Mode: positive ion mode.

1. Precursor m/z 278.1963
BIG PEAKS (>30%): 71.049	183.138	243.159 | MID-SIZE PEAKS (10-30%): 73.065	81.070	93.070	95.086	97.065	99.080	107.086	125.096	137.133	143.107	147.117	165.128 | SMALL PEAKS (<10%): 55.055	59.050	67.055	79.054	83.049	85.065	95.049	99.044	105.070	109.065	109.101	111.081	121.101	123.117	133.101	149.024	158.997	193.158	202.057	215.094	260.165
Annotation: C13H28NO5+; most likely C13H24O5 as [M+NH4]+. No structure assigned. Estimated probability 0.98. Retention 163 s.
Assigned peaks: 55.055 C4H7+; 59.050 C3H7O+; 67.055 C5H7+; 71.049 C4H7O+; 73.065 C4H9O+; 79.054 C6H7+; 81.070 C6H9+; 83.049 C5H7O+; 85.065 C5H9O+; 93.070 C7H9+; 95.049 C6H7O+; 95.086 C7H11+; 97.065 C6H9O+; 99.044 C5H7O2+; 99.080 C6H11O+; 105.070 C8H9+; 107.086 C8H11+; 109.065 C7H9O+; 109.101 C8H13+; 111.081 C7H11O+; 123.117 C9H15+; 137.133 C10H17+; 143.107 C8H15O2+; 147.117 C11H15+; 165.128 C11H17O+; 183.138 C11H19O2+ loss of C2H9NO3; 243.159 C13H23O4+ loss of H2O + NH3

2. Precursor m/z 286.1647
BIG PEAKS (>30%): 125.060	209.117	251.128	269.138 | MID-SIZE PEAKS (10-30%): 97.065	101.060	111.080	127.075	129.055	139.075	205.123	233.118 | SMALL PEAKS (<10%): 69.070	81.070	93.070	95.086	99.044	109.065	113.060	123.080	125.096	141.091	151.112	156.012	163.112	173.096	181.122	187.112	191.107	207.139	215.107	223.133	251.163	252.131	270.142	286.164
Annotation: C14H24NO5+; most likely C14H20O5 as [M+NH4]+. No structure assigned. Estimated probability 0.99. Retention 162 s.
Assigned peaks: 95.086 C7H11+; 97.065 C6H9O+; 99.044 C5H7O2+; 101.060 C5H9O2+; 111.080 C7H11O+; 113.060 C6H9O2+; 125.060 C7H9O2+; 127.075 C7H11O2+; 129.055 C6H9O3+; 139.075 C8H11O2+; 141.091 C8H13O2+; 163.112 C11H15O+; 181.122 C11H17O2+; 187.112 C13H15O+ loss of CH9NO4; 191.107 C12H15O2+ loss of C2H9NO3; 205.123 C13H17O2+ loss of CH7NO3; 209.117 C12H17O3+ loss of C2H7NO2; 215.107 C14H15O2+ loss of H9NO3; 233.118 C14H17O3+ loss of 2 H2O + NH3; 251.128 C14H19O4+ loss of H2O + NH3; 269.138 C14H21O5+ loss of NH3; 286.164 precursor
Chance of each structure for C14H20O5 [M+NH4]+: CC1(C2CCC(C3(C)CCC(=O)O3)O2)CCC(=O)O1: 0.47; not listed: 0.53

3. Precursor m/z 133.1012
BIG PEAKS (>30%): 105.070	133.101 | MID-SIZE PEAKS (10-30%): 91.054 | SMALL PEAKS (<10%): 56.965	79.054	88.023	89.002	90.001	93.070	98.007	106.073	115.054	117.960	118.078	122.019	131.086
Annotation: Ion formula C10H13+; adduct and structure open. Estimated probability 1.00. Retention 164 s.
Assigned peaks: 91.054 C7H7+ loss of C3H6; 93.070 C7H9+ loss of C3H4; 105.070 C8H9+ loss of C2H4

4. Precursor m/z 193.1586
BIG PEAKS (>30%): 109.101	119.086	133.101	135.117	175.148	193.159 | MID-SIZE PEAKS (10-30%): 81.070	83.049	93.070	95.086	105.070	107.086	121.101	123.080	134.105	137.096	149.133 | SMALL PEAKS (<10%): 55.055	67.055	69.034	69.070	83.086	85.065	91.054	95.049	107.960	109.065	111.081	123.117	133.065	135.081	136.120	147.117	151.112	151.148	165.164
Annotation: Ion formula C13H21O+; adduct and structure open. Estimated probability 1.00. Retention 162 s.
Assigned peaks: 55.055 C4H7+; 67.055 C5H7+; 69.034 C4H5O+; 69.070 C5H9+; 81.070 C6H9+; 83.049 C5H7O+; 83.086 C6H11+; 93.070 C7H9+; 95.086 C7H11+ loss of C6H10O; 105.070 C8H9+ loss of C5H12O; 107.086 C8H11+ loss of C5H10O; 109.065 C7H9O+ loss of C6H12; 109.101 C8H13+ loss of C5H8O; 111.081 C7H11O+ loss of C6H10; 119.086 C9H11+ loss of C4H10O; 123.117 C9H15+ loss of C4H6O; 135.117 C10H15+ loss of C3H6O; 137.096 C9H13O+ loss of C4H8; 147.117 C11H15+ loss of C2H6O; 149.133 C11H17+ loss of C2H4O; 151.112 C10H15O+ loss of C3H6; 151.148 C11H19+ loss of C2H2O; 175.148 C13H19+ loss of H2O; 193.159 precursor

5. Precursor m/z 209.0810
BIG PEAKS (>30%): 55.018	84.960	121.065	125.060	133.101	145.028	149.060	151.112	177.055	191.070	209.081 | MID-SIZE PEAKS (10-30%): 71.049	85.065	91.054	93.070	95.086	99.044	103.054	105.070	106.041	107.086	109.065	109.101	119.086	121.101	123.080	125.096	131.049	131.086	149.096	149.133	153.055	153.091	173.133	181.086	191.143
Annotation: Ion formula C11H13O4+; adduct and structure open. Estimated probability 1.00. Retention 165 s.
Assigned peaks: 55.018 C3H3O+; 71.049 C4H7O+; 85.065 C5H9O+; 91.054 C7H7+; 93.070 C7H9+; 95.086 C7H11+; 99.044 C5H7O2+; 103.054 C8H7+; 105.070 C8H9+; 106.041 C7H6O+•; 107.086 C8H11+; 109.065 C7H9O+; 109.101 C8H13+ loss of C3O4; 119.086 C9H11+ loss of C2H2O4; 121.065 C8H9O+ loss of C3H4O3; 125.060 C7H9O2+ loss of C4H4O2; 131.049 C9H7O+ loss of C2H6O3; 131.086 C10H11+ loss of CH2O4; 145.028 C9H5O2+ loss of C2H8O2; 149.060 C9H9O2+ loss of C2H4O2; 153.055 C8H9O3+ loss of C3H4O; 153.091 C9H13O2+ loss of C2O2; 177.055 C10H9O3+ loss of CH4O; 181.086 C10H13O3+ loss of CO; 191.070 C11H11O3+ loss of H2O; 209.081 precursor

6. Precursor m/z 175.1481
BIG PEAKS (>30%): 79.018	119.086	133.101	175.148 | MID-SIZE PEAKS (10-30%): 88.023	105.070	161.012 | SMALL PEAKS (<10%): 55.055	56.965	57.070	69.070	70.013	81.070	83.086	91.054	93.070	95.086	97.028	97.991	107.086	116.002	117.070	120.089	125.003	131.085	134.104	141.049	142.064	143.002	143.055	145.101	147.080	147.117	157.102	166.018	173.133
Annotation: Ion formula C13H19+; adduct and structure open. Estimated probability 0.99. Retention 162 s.
Assigned peaks: 55.055 C4H7+; 69.070 C5H9+; 81.070 C6H9+ loss of C7H10; 83.086 C6H11+ loss of C7H8; 91.054 C7H7+ loss of C6H12; 93.070 C7H9+ loss of C6H10; 95.086 C7H11+ loss of C6H8; 105.070 C8H9+ loss of C5H10; 107.086 C8H11+ loss of C5H8; 119.086 C9H11+ loss of C4H8; 147.117 C11H15+ loss of C2H4; 175.148 precursor

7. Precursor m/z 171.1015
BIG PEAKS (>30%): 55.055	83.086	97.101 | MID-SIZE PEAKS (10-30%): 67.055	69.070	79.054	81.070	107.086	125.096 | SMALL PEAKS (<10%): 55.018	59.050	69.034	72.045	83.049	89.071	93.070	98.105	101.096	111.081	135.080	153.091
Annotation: Ion formula C9H15O3+; adduct and structure open. Class: Lactones. Estimated probability 1.00. Retention 166 s.
Assigned peaks: 55.018 C3H3O+; 55.055 C4H7+; 67.055 C5H7+; 69.034 C4H5O+; 69.070 C5H9+; 79.054 C6H7+ loss of C3H8O3; 81.070 C6H9+ loss of C3H6O3; 83.049 C5H7O+ loss of C4H8O2; 83.086 C6H11+ loss of C3H4O3; 93.070 C7H9+ loss of C2H6O3; 97.101 C7H13+ loss of C2H2O3; 107.086 C8H11+ loss of CH2O2 + H2O

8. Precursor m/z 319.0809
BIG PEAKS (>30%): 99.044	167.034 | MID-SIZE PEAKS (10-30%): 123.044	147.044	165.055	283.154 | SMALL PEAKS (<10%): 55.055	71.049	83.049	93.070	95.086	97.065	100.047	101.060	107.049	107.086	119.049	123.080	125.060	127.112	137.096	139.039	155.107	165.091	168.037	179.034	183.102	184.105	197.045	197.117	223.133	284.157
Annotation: C16H15O7+; most likely C16H14O7 as [M+H]+. No structure assigned. Class: Flavonoids. Estimated probability 0.98. Retention 165 s.
Assigned peaks: 71.049 C4H7O+; 99.044 C5H7O2+; 101.060 C5H9O2+; 123.044 C7H7O2+; 125.060 C7H9O2+; 147.044 C9H7O2+; 165.055 C9H9O3+; 167.034 C8H7O4+
Chance of each structure for C16H14O7 [M+H]+: O=Cc1c(O)cc(O)c2c1OC(c1ccc(O)c(O)c1)C(O)C2: 0.09; O=Cc1c(O)cc2c(c1O)CC(O)C(c1ccc(O)c(O)c1)O2: 0.08; not listed: 0.83

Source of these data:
Organism: Homo sapiens
Mass spectrometer: Q Exactive
Study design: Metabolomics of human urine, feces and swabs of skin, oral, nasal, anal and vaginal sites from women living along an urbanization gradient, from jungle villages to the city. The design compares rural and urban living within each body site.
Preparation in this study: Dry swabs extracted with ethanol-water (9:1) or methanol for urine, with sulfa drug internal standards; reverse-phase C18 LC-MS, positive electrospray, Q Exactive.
Extract: ethanol-water (9:1)
Material: oral cavity
Clinical group: healthy
Method: C18 positive ESI, Q Exactive
Project: Amerindians UrbanizationGradient
MassIVE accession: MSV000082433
